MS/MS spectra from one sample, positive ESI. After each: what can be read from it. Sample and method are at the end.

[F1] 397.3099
119.0855;100 <C9H11+>,397.3097;82 <C27H41O2+ (precursor)>,85.0285;28 <C4H5O2+>,109.1010;20 <C8H13+>,95.0853;16 <C7H11+>,173.1325;16 <C13H17+>,159.1164;16 <C12H15+>,97.1011;15 <C7H13+>,145.1013;15 <C11H13+>,81.0699;15 <C6H9+>,213.1636;14 <C16H21+ (loss of C11H20O2)>,107.0853;14 <C8H11+>,161.1319;14 <C12H17+>,147.1168;12 <C11H15+>,135.1163;12 <C10H15+>,121.1010;8 <C9H13+>,131.0852;7 <C10H11+>,105.0697;7 <C8H9+>,133.1006;7 <C10H13+>,379.3031;7,123.1168;7 <C9H15+>,175.1481;7 <C13H19+>,241.1946;7 <C18H25+ (loss of C9H16O2)>,253.1947;6 <C19H25+ (loss of C8H16O2)>,149.1323;6 <C11H17+>,255.2105;6 <C19H27+ (loss of C8H14O2)>,143.0852;5 <C11H11+>,227.1795;5 <C17H23+ (loss of C10H18O2)>,93.0700;5 <C7H9+>,199.1479;5 <C15H19+ (loss of C12H22O2)>,83.0853;5 <C6H11+>,163.1476;5 <C12H19+>,171.1170;5 <C13H15+>,187.1479;4 <C14H19+>,67.0544;4,55.0547;4
Annotation: The ion is C27H41O2+. Retention time: 351 s.

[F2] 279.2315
81.0699;100 <C6H9+ (loss of C12H22O2)>,95.0855;85 <C7H11+ (loss of C11H20O2)>,279.2317;85 <C18H31O2+ (precursor)>,67.0545;61 <C5H7+>,109.1011;49 <C8H13+ (loss of C10H18O2)>,93.0697;26 <C7H9+ (loss of C11H22O2)>,123.1166;23 <C9H15+ (loss of C9H16O2)>,121.1012;21 <C9H13+ (loss of C9H18O2)>,107.0854;21 <C8H11+ (loss of C10H20O2)>,135.1166;21 <C10H15+ (loss of C8H16O2)>,261.2204;19 <C18H29O+ (loss of H2O)>,69.0702;19 <C5H9+>,83.0855;16 <C6H11+ (loss of C12H20O2)>,133.1012;15 <C10H13+ (loss of C8H18O2)>,137.1323;15 <C10H17+ (loss of C8H14O2)>,79.0543;14 <C6H7+>,147.1165;13 <C11H15+ (loss of C7H16O2)>,113.0959;13 <C7H13O+ (loss of C11H18O)>,149.1324;13 <C11H17+ (loss of C7H14O2)>,55.0546;12 <C4H7+>,173.1325;11,145.1012;10 <C11H13+ (loss of C7H18O2)>,57.0703;10 <C4H9+>,119.0855;10 <C9H11+ (loss of C9H20O2)>,85.0648;10 <C5H9O+ (loss of C13H22O)>,159.1167;9,131.0856;9 <C10H11+ (loss of C8H20O2)>,85.1012;9 <C6H13+ (loss of C12H18O2)>,105.0697;9 <C8H9+ (loss of C10H22O2)>,161.1326;5 <C12H17+ (loss of C6H14O2)>,243.2101;5 <C18H27+ (loss of 2 H2O)>,91.0541;5 <C7H7+ (loss of C11H24O2)>,163.1483;5 <C12H19+ (loss of C6H12O2)>,187.1482;4,151.1481;4 <C11H19+ (loss of C7H12O2)>,149.0964;4 <C10H13O+ (loss of C8H18O)>
Annotation: The ion is C18H31O2+. Retention time: 353 s.

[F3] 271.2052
271.2058;100 <C19H27O+ (precursor)>,149.0963;15 <C10H13O+ (loss of C9H14)>,81.0700;15 <C6H9+ (loss of C13H18O)>,167.0339;14,131.0491;12 <C9H7O+ (loss of C10H20)>,163.1118;11 <C11H15O+ (loss of C8H12)>,109.1010;9 <C8H13+ (loss of C11H14O)>,123.1164;9 <C9H15+ (loss of C10H12O)>,84.9596;5,95.0854;4 <C7H11+ (loss of C12H16O)>,173.1315;4 <C13H17+ (loss of C6H10O)>,97.0646;4 <C6H9O+ (loss of C13H18)>,174.8995;3,187.1476;3 <C14H19+ (loss of C5H8O)>,119.0856;3 <C9H11+ (loss of C10H16O)>,135.1168;3 <C10H15+ (loss of C9H12O)>,248.8996;3,253.1956;3 <C19H25+ (loss of H2O)>,137.0966;3 <C9H13O+ (loss of C10H14)>,175.1121;3 <C12H15O+ (loss of C7H12)>,105.0698;3 <C8H9+ (loss of C11H18O)>,161.1308;3,161.0963;3 <C11H13O+ (loss of C8H14)>,199.1483;3 <C15H19+ (loss of C4H8O)>,121.1013;2 <C9H13+ (loss of C10H14O)>,67.0543;2 <C5H7+>,214.0853;2,145.1018;2 <C11H13+ (loss of C8H14O)>,222.0182;2,75.0811;2 <C4H11O+ (loss of C15H16)>
Annotation: The ion is C19H27O+. Retention time: 358 s.
Candidates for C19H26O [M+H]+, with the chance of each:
- CC12CCCC1C1=CC=C3CC(=O)CCC3(C)C1CC2, p=0.18
- CC12CCCC1C1C(=O)C=C3C=CCCC3(C)C1CC2, p=0.08
- CC1CC(=O)C=C2CCC3C(=C21)CCC1(C)CCCC31, p=0.07
- CC1CC2=CC(=O)CCC2=C2CCC3(C)CCCC3C21, p=0.05
- none of these, p=0.62

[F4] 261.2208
261.2207;100 <C18H29O+ (precursor)>,121.1012;45 <C9H13+ (loss of C9H16O)>,243.2107;30 <C18H27+ (loss of H2O)>,135.1166;29 <C10H15+ (loss of C8H14O)>,107.0854;27 <C8H11+ (loss of C10H18O)>,93.0699;23 <C7H9+ (loss of C11H20O)>,81.0700;22 <C6H9+ (loss of C12H20O)>,95.0856;20 <C7H11+ (loss of C11H18O)>,161.1328;19 <C12H17+ (loss of C6H12O)>,133.1004;18 <C10H13+ (loss of C8H16O)>,79.0545;18 <C6H7+ (loss of C12H22O)>,147.1166;17 <C11H15+ (loss of C7H14O)>,145.1011;15 <C11H13+ (loss of C7H16O)>,109.1011;14 <C8H13+ (loss of C10H16O)>,119.0854;13 <C9H11+ (loss of C9H18O)>,131.0853;12 <C10H11+ (loss of C8H18O)>,67.0544;12 <C5H7+ (loss of C13H22O)>,173.1324;12 <C13H17+ (loss of C5H12O)>,149.1318;11 <C11H17+ (loss of C7H12O)>,105.0695;10 <C8H9+ (loss of C10H20O)>,91.0540;9 <C7H7+ (loss of C11H22O)>,175.1476;8 <C13H19+ (loss of C5H10O)>,163.1480;8 <C12H19+ (loss of C6H10O)>,159.1168;5 <C12H15+ (loss of C6H14O)>,83.0856;4 <C6H11+ (loss of C12H18O)>,69.0700;4 <C5H9+ (loss of C13H20O)>,187.1479;3 <C14H19+ (loss of C4H10O)>,84.9596;3,123.1166;3 <C9H15+ (loss of C9H14O)>,97.0643;3 <C6H9O+ (loss of C12H20)>,85.0648;2 <C5H9O+ (loss of C13H20)>,149.0958;2 <C10H13O+ (loss of C8H16)>,99.0803;2 <C6H11O+ (loss of C12H18)>,203.1771;2,83.0490;2 <C5H7O+ (loss of C13H22)>
Annotation: The ion is C18H29O+. Retention time: 375 s.

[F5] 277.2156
277.2155;100 <C18H29O2+ (precursor)>,121.1010;92 <C9H13+ (loss of C9H16O2)>,135.1166;51 <C10H15+ (loss of C8H14O2)>,93.0698;39 <C7H9+ (loss of C11H20O2)>,107.0854;26 <C8H11+ (loss of C10H18O2)>,81.0699;21 <C6H9+ (loss of C12H20O2)>,79.0543;21 <C6H7+ (loss of C12H22O2)>,95.0854;19 <C7H11+ (loss of C11H18O2)>,67.0545;18 <C5H7+>,149.1322;11 <C11H17+ (loss of C7H12O2)>,147.1166;10 <C11H15+ (loss of C7H14O2)>,259.2049;8 <C18H27O+ (loss of H2O)>,133.1010;7 <C10H13+ (loss of C8H16O2)>,109.1009;7 <C8H13+ (loss of C10H16O2)>,119.0854;7 <C9H11+ (loss of C9H18O2)>,83.0856;6 <C6H11+ (loss of C12H18O2)>,91.0543;5 <C7H7+ (loss of C11H22O2)>,163.1120;5 <C11H15O+ (loss of C7H14O)>,159.1168;5 <C12H15+ (loss of C6H14O2)>,195.1374;5 <C12H19O2+ (loss of C6H10)>,161.1322;4 <C12H17+ (loss of C6H12O2)>,122.1047;4,177.1270;4 <C12H17O+ (loss of C6H12O)>,69.0701;4 <C5H9+>,241.1943;4 <C18H25+ (loss of 2 H2O)>,105.0698;4 <C8H9+ (loss of C10H20O2)>,145.1008;4,55.0547;3,181.1220;3,136.1205;3,151.1112;3
Annotation: The ion is C18H29O2+. Retention time: 375 s.

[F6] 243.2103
243.2105;100 <C18H27+ (precursor)>,161.1321;18 <C12H17+ (loss of C6H10)>,147.1169;18 <C11H15+ (loss of C7H12)>,121.1010;18 <C9H13+ (loss of C9H14)>,131.0853;17 <C10H11+ (loss of C8H16)>,187.1477;16 <C14H19+ (loss of C4H8)>,145.1011;16 <C11H13+ (loss of C7H14)>,133.1009;14 <C10H13+ (loss of C8H14)>,135.1166;14 <C10H15+ (loss of C8H12)>,95.0855;12 <C7H11+ (loss of C11H16)>,159.1169;8 <C12H15+ (loss of C6H12)>,107.0855;7 <C8H11+ (loss of C10H16)>,173.1323;7 <C13H17+ (loss of C5H10)>,109.1015;6 <C8H13+ (loss of C10H14)>,81.0699;6 <C6H9+ (loss of C12H18)>,98.9843;6,119.0853;5 <C9H11+ (loss of C9H16)>,149.1324;5 <C11H17+ (loss of C7H10)>,94.0613;4,206.8027;4,109.0278;3,78.9676;3,67.0545;3 <C5H7+ (loss of C13H20)>,85.1009;3 <C6H13+ (loss of C12H14)>
Annotation: The ion is C18H27+. Retention time: 375 s.

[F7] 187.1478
187.1480;100 <C14H19+ (precursor)>,145.1010;54 <C11H13+ (loss of C3H6)>,159.1169;16 <C12H15+ (loss of C2H4)>,131.0855;14 <C10H11+ (loss of C4H8)>,88.0215;11,119.0857;5 <C9H11+ (loss of C5H8)>,172.1247;4,117.0700;2,105.0697;2,146.1050;2,157.1012;2,107.0853;2
Annotation: The ion is C14H19+. Retention time: 383 s.

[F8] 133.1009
133.1011;100 <C10H13+ (precursor)>,105.0698;62 <C8H9+ (loss of C2H4)>,91.0543;25 <C7H7+ (loss of C3H6)>,89.0020;13,92.9003;9,98.0072;7,131.0857;5,90.0003;3,79.0544;2,92.0575;2
Annotation: The ion is C10H13+. Retention time: 385 s.

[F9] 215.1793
215.1793;100 <C16H23+ (precursor)>,159.1169;24 <C12H15+ (loss of C4H8)>,145.1010;24 <C11H13+ (loss of C5H10)>,173.1325;14 <C13H17+ (loss of C3H6)>,151.9381;11,119.0853;10 <C9H11+ (loss of C7H12)>,176.9384;10,133.1010;9 <C10H13+ (loss of C6H10)>,95.0855;8 <C7H11+ (loss of C9H12)>,84.9595;8,93.0700;5 <C7H9+ (loss of C9H14)>,107.0854;5 <C8H11+ (loss of C8H12)>,121.1008;5 <C9H13+ (loss of C7H10)>,105.0698;4 <C8H9+ (loss of C8H14)>,204.9332;4,187.1483;4 <C14H19+ (loss of C2H4)>,131.0856;4 <C10H11+ (loss of C6H12)>,147.1165;3 <C11H15+ (loss of C5H8)>,133.9276;3,171.1172;3 <C13H15+ (loss of C3H8)>,117.0702;2 <C9H9+ (loss of C7H14)>,81.0701;2 <C6H9+ (loss of C10H14)>,74.0968;2,204.0839;2
Annotation: The ion is C16H23+. Retention time: 386 s.

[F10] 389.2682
165.0909;100 <C10H13O2+>,95.0856;18 <C7H11+>,389.2679;18 <C24H37O4+ (precursor)>,81.0699;16 <C6H9+>,205.1221;16 <C13H17O2+ (loss of C11H20O2)>,371.2560;9,126.0213;8,149.0959;8 <C10H13O+>,69.0701;7 <C5H9+>,109.1008;7 <C8H13+>,203.1058;7 <C13H15O2+ (loss of C11H22O2)>,107.0855;6 <C8H11+>,123.1165;6 <C9H15+>,121.1007;6 <C9H13+>,163.1110;5 <C11H15O+>,177.0908;5 <C11H13O2+>,191.1070;5 <C12H15O2+ (loss of C12H22O2)>,135.1164;5 <C10H15+>,97.1012;5 <C7H13+>,133.1008;4 <C10H13+>,148.1211;4,151.1288;4,160.8168;4
Annotation: The ion is C24H37O4+. Retention time: 386 s.

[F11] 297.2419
71.0857;100 <C5H11+>,99.0804;95 <C6H11O+ (loss of C12H22O2)>,147.1166;61 <C11H15+ (loss of C7H18O3)>,279.2313;50 <C18H31O2+ (loss of H2O)>,81.0699;42 <C6H9+>,95.0854;37 <C7H11+>,261.2210;25 <C18H29O+ (loss of 2 H2O)>,165.1273;24 <C11H17O+ (loss of C7H16O2)>,109.1008;23 <C8H13+ (loss of C10H20O3)>,67.0545;18 <C5H7+>,121.1011;17 <C9H13+ (loss of C9H20O3)>,243.2108;17 <C18H27+ (loss of 3 H2O)>,69.0701;16 <C5H9+>,135.1169;15 <C10H15+ (loss of C8H18O3)>,83.0856;15 <C6H11+>,97.1010;15 <C7H13+>,283.0296;14,107.0855;13 <C8H11+ (loss of C10H22O3)>,163.1481;12 <C12H19+ (loss of C6H14O3)>,119.0854;11 <C9H11+ (loss of C9H22O3)>,153.1277;11 <C10H17O+ (loss of C8H16O2)>,163.1117;10 <C11H15O+ (loss of C7H18O2)>,131.0850;10 <C10H11+ (loss of C8H22O3)>,123.1165;6 <C9H15+ (loss of C9H18O3)>,93.0699;6 <C7H9+>,105.0700;5 <C8H9+ (loss of C10H24O3)>,145.1011;5 <C11H13+ (loss of C7H20O3)>,281.0507;5,113.0957;5 <C7H13O+ (loss of C11H20O2)>,97.0648;5 <C6H9O+>,181.1588;4 <C12H21O+ (loss of C6H12O2)>,173.1320;4,187.1476;4,55.0547;4 <C4H7+>,91.0541;4 <C7H7+>,297.2412;4 <C18H33O3+ (precursor)>
Annotation: The ion is C18H33O3+. Retention time: 406 s.

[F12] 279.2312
81.0700;100 <C6H9+ (loss of C12H22O2)>,95.0855;87 <C7H11+ (loss of C11H20O2)>,279.2313;75 <C18H31O2+ (precursor)>,67.0545;68 <C5H7+>,71.0858;54 <C5H11+>,109.1011;49 <C8H13+ (loss of C10H18O2)>,99.0804;47 <C6H11O+ (loss of C12H20O)>,147.1167;40 <C11H15+ (loss of C7H16O2)>,123.1167;22 <C9H15+ (loss of C9H16O2)>,165.1273;21 <C11H17O+ (loss of C7H14O)>,121.1010;21 <C9H13+ (loss of C9H18O2)>,93.0698;21 <C7H9+ (loss of C11H22O2)>,135.1166;18 <C10H15+ (loss of C8H16O2)>,261.2207;17 <C18H29O+ (loss of H2O)>,107.0854;17 <C8H11+ (loss of C10H20O2)>,137.1323;16 <C10H17+ (loss of C8H14O2)>,69.0701;14 <C5H9+>,79.0544;14 <C6H7+>,83.0856;12 <C6H11+ (loss of C12H20O2)>,243.2103;11 <C18H27+ (loss of 2 H2O)>,119.0854;11 <C9H11+ (loss of C9H20O2)>,105.0698;11 <C8H9+ (loss of C10H22O2)>,131.0853;11 <C10H11+ (loss of C8H20O2)>,163.1117;11 <C11H15O+ (loss of C7H16O)>,91.0542;11 <C7H7+ (loss of C11H24O2)>,149.1323;10 <C11H17+ (loss of C7H14O2)>,153.1274;10 <C10H17O+ (loss of C8H14O)>,173.1324;10,97.1012;9 <C7H13+ (loss of C11H18O2)>,163.1478;9 <C12H19+ (loss of C6H12O2)>,55.0547;8 <C4H7+>,57.0703;8 <C4H9+>,97.0647;7 <C6H9O+ (loss of C12H22O)>,133.1009;7 <C10H13+ (loss of C8H18O2)>,161.1324;7 <C12H17+ (loss of C6H14O2)>,145.1012;7 <C11H13+ (loss of C7H18O2)>
Annotation: The ion is C18H31O2+. Retention time: 409 s.

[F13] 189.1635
189.1636;100 <C14H21+ (precursor)>,133.1010;53 <C10H13+ (loss of C4H8)>,147.1167;36 <C11H15+ (loss of C3H6)>,119.0854;35 <C9H11+ (loss of C5H10)>,149.0233;25,95.0856;21 <C7H11+ (loss of C7H10)>,105.0698;19 <C8H9+ (loss of C6H12)>,81.0699;11 <C6H9+ (loss of C8H12)>,161.1323;11 <C12H17+ (loss of C2H4)>,109.1013;9 <C8H13+ (loss of C6H8)>,107.0853;8 <C8H11+ (loss of C6H10)>,121.1009;8 <C9H13+ (loss of C5H8)>,91.0541;4 <C7H7+ (loss of C7H14)>,57.0704;4 <C4H9+ (loss of C10H12)>,69.0701;3 <C5H9+ (loss of C9H12)>,93.0697;2 <C7H9+ (loss of C7H12)>,160.1252;2,148.0863;2,174.1041;2,159.9529;2
Annotation: The ion is C14H21+. Retention time: 416 s.
Candidates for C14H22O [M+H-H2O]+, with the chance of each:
- C=C(C)C1CCC2(C)CCC(O)C=C2C1, p=0.09
- CC1(O)CCC2C=CCC3C(C21)C3(C)C (in silico), p=0.03
- CC1=CC2(C=CC(C)O2)C(C(C)C)CC1, p=0.03
- none of these, p=0.85

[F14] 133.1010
133.1010;100 <C10H13+ (precursor)>,105.0699;52 <C8H9+ (loss of C2H4)>,89.0020;33,91.0542;23 <C7H7+ (loss of C3H6)>,98.0073;14,92.9001;13,90.0007;5,131.0853;5,117.9596;3,92.0575;3,92.9494;3,99.0057;2,129.1277;2,55.0548;2,106.0737;2,84.9373;2,77.1109;2
Annotation: The ion is C10H13+. Retention time: 417 s.

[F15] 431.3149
271.2051;100 <C19H27O+ (loss of C8H16O3)>,253.1946;28 <C19H25+ (loss of C8H18O4)>,413.3044;22 <C27H41O3+ (loss of H2O)>,161.1326;14 <C12H17+>,85.0648;8 <C5H9O+>,272.2082;8,355.2635;8 <C24H35O2+ (loss of C3H8O2)>,113.0592;7 <C6H9O2+>,431.3160;7 <C27H43O4+ (precursor)>,95.0855;6 <C7H11+>,201.1638;4 <C15H21+>,147.1167;4 <C11H15+>
Annotation: The ion is C27H43O4+. Retention time: 420 s.

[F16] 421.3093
421.3092;100 <C29H41O2+ (precursor)>,173.1320;50 <C13H17+>,199.1477;41 <C15H19+>,145.1010;38 <C11H13+>,95.0854;38 <C7H11+>,187.1478;38 <C14H19+>,119.0855;37 <C9H11+>,201.1634;36 <C15H21+>,121.1009;30 <C9H13+>,175.1480;29 <C13H19+>,185.1322;27 <C14H17+>,109.1010;26 <C8H13+>,159.1167;26 <C12H15+>,147.1168;24 <C11H15+>,161.1321;24 <C12H17+>,107.0854;23 <C8H11+>,183.1166;23 <C14H15+>,133.1011;22 <C10H13+>,233.1533;18 <C15H21O2+ (loss of C14H20)>,171.1165;18 <C13H15+>,131.0855;17 <C10H11+>,149.1325;17 <C11H17+>,81.0699;17 <C6H9+>,375.3047;16 <C28H39+ (loss of CH2O2)>,163.1478;16 <C12H19+>,213.1636;15 <C16H21+>,203.1795;15 <C15H23+>,123.1167;15 <C9H15+>,135.1167;14 <C10H15+>,157.1009;14 <C12H13+>,227.1791;13 <C17H23+ (loss of C12H18O2)>,105.0696;13 <C8H9+>,169.1009;13 <C13H13+>,189.1631;12 <C14H21+>,229.1941;11 <C17H25+ (loss of C12H16O2)>,229.1218;11 <C15H17O2+ (loss of C14H24)>
Annotation: The ion is C29H41O2+. Retention time: 422 s.

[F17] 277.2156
277.2159;100 <C18H29O2+ (precursor)>,121.1010;78 <C9H13+ (loss of C9H16O2)>,135.1167;51 <C10H15+ (loss of C8H14O2)>,93.0698;40 <C7H9+ (loss of C11H20O2)>,67.0545;32 <C5H7+>,81.0701;31 <C6H9+ (loss of C12H20O2)>,107.0855;27 <C8H11+ (loss of C10H18O2)>,95.0857;24 <C7H11+ (loss of C11H18O2)>,79.0544;20 <C6H7+ (loss of C12H22O2)>,149.1324;20 <C11H17+ (loss of C7H12O2)>,147.1168;16 <C11H15+ (loss of C7H14O2)>,109.1012;13 <C8H13+ (loss of C10H16O2)>,69.0701;13 <C5H9+>,133.1009;12 <C10H13+ (loss of C8H16O2)>,83.0857;11 <C6H11+ (loss of C12H18O2)>,259.2056;10 <C18H27O+ (loss of H2O)>,119.0854;9 <C9H11+ (loss of C9H18O2)>,195.1381;9 <C12H19O2+ (loss of C6H10)>,163.1117;8 <C11H15O+ (loss of C7H14O)>,55.0546;6 <C4H7+>,177.1275;5 <C12H17O+ (loss of C6H12O)>,105.0698;5 <C8H9+ (loss of C10H20O2)>,151.1113;5 <C10H15O+ (loss of C8H14O)>,91.0545;4 <C7H7+ (loss of C11H22O2)>,145.1007;4 <C11H13+ (loss of C7H16O2)>,159.1169;4 <C12H15+ (loss of C6H14O2)>,241.1953;4 <C18H25+ (loss of 2 H2O)>,175.1480;4 <C13H19+ (loss of C5H10O2)>,122.1045;4,163.1484;4 <C12H19+ (loss of C6H10O2)>,258.2303;3,173.1326;3 <C13H17+ (loss of C5H12O2)>,85.0647;3 <C5H9O+ (loss of C13H20O)>,161.1329;3 <C12H17+ (loss of C6H12O2)>,119.8840;3,71.0857;2
Annotation: The ion is C18H29O2+. May be an in-source fragment. Retention time: 429 s.

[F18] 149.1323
149.1323;100 <C11H17+ (precursor)>,93.0698;67 <C7H9+ (loss of C4H8)>,107.0855;62 <C8H11+ (loss of C3H6)>,121.0283;48,121.1009;34 <C9H13+ (loss of C2H4)>,81.0700;25 <C6H9+ (loss of C5H8)>,69.0702;15 <C5H9+ (loss of C6H8)>,79.0544;13 <C6H7+ (loss of C5H10)>,91.0542;7 <C7H7+ (loss of C4H10)>,65.0389;7 <C5H5+ (loss of C6H12)>,105.0697;6 <C8H9+ (loss of C3H8)>,67.0544;6 <C5H7+ (loss of C6H10)>,109.0761;4,108.0560;3,133.0763;3,55.0546;3 <C4H7+ (loss of C7H10)>,87.8993;3
Annotation: The ion is C11H17+. Retention time: 429 s.

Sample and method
Source: Mus musculus
Mass spectrometer: Q Exactive
Material: stool
Extract: methanol-water (1:1)
Strain: C57BL/6N
Time: surgery
Sleep: sleep deprivation
Treatment: MV
Method: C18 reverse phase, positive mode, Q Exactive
Latitude and longitude as deposited: 42.06 N, 87.67 W
Project: ONR Primary - Stool
